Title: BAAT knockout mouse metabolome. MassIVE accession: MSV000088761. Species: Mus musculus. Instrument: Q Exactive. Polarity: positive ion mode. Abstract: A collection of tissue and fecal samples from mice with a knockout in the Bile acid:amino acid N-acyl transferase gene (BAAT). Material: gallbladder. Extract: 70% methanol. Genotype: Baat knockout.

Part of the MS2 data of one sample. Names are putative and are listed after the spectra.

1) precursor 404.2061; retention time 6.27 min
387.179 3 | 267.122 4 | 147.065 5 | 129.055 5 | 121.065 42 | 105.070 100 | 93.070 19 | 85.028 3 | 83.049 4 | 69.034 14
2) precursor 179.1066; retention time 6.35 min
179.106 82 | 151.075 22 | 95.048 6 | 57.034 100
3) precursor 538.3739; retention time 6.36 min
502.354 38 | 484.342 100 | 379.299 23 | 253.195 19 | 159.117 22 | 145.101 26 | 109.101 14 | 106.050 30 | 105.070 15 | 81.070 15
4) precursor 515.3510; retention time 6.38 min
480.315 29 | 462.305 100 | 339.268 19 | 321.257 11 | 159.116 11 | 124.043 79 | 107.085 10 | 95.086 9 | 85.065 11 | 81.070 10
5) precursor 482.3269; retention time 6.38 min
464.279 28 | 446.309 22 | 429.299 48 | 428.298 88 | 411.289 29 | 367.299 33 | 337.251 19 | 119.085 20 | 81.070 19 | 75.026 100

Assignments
1 (404.2061): Ion C22H30NO6+, likely [M+NH4]+ of C22H26O6; structure open.
Ranked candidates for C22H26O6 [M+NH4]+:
Cc1ccc(C2OC3COC(c4ccc(C)cc4)OC3C(C(O)CO)O2)cc1, p=47%
Cc1ccc(C2OCC(C(O)C(O)C3COC(c4ccc(C)cc4)O3)O2)cc1, p=9%
Cc1ccccc1C1OC2COC(c3ccccc3C)OC2C(C(O)CO)O1, p=4%
Cc1ccc(C2OCC(C3OC(c4ccc(C)cc4)OC3C(O)CO)O2)cc1, p=3%
other, p=37%
Annotated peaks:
69.034 C4H5O+
83.049 C5H7O+
93.070 C7H9+
105.070 C8H9+
121.065 C8H9O+
129.055 C6H9O3+
147.065 C6H11O4+
267.122 C14H19O5+
2 (179.1066): Ion C11H15O2+, likely [M+H]+ of C11H14O2; structure open. Estimated probability 0.91.
Ranked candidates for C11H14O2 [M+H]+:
1-(4-ethoxyphenyl)propan-1-one, CCOc1ccc(C(=O)CC)cc1, p=18%
1-(3-ethoxyphenyl)propan-1-one, CCOc1cccc(C(=O)CC)c1, p=12%
5-phenylvaleric acid, O=C(O)CCCCc1ccccc1, p=11%
other, p=59%
Annotated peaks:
57.034 C3H5O+
95.048 C6H7O+ (C5H8O lost)
151.075 C9H11O2+ (C2H4 lost)
179.106 C11H15O2+ (precursor)
3 (538.3739): Ion C30H52NO7+, likely [M+H]+ of C30H51NO7; structure open. Estimated probability 0.98.
Ranked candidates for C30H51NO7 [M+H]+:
CC(CCCC(C)C1CCC2C3C(O)CC4CC(O)CCC4(C)C3CC(O)C12C)C(=O)NC(CO)C(=O)O (in silico), p=15%
other, p=85%
Annotated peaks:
81.070 C6H9+
105.070 C8H9+
106.050 C3H8NO3+
109.101 C8H13+
145.101 C11H13+
159.117 C12H15+
253.195 C19H25+
379.299 C27H39O+
484.342 C30H46NO4+ (3 H2O lost)
502.354 C30H48NO5+ (2 H2O lost)
4 (515.3510): Level 3: related to the [M+NH4]+ ion of Taurochenodeoxycholic acid, CC(CCC(=O)NCCS(=O)(=O)O)C1CCC2C3C(O)CC4CC(O)CCC4(C)C3CCC12C, with +CH2 -O (-1.9793 Da). Likely C27H47NO5S, observed as [M+NH4]+. Treat the relationship as a lead only.
Annotated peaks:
81.070 C6H9+
85.065 C5H9O+
95.086 C7H11+
107.085 C8H11+
124.043 C3H10NO2S+
159.116 C12H15+
339.268 C24H35O+
462.305 C27H44NO3S+ (2 H2O + NH3 lost)
480.315 C27H46NO4S+ (H2O + NH3 lost)
5 (482.3269): Ion C27H48NO4S+, likely [M+H]+ of C27H47NO4S; structure open. Estimated probability 0.94.
Ranked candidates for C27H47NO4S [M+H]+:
CSCCNC(=O)CCC(C)C1CCC2C3C(O)CC4CC(O)CCC4(C)C3CC(O)C12C, p=45%
CSCCNC(=O)CCC(C)C1CCC2C3C(O)C(O)C4CC(O)CCC4(C)C3CCC12C, p=14%
CSCCNC(=O)CCC(C)C1C(O)CC2C3C(O)CC4CC(O)CCC4(C)C3CCC21C (in silico), p=3%
other, p=38%
Annotated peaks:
75.026 C3H7S+
81.070 C6H9+
119.085 C9H11+
337.251 C24H33O+
367.299 C26H39O+
428.298 C27H42NOS+ (3 H2O lost)
446.309 C27H44NO2S+ (2 H2O lost)
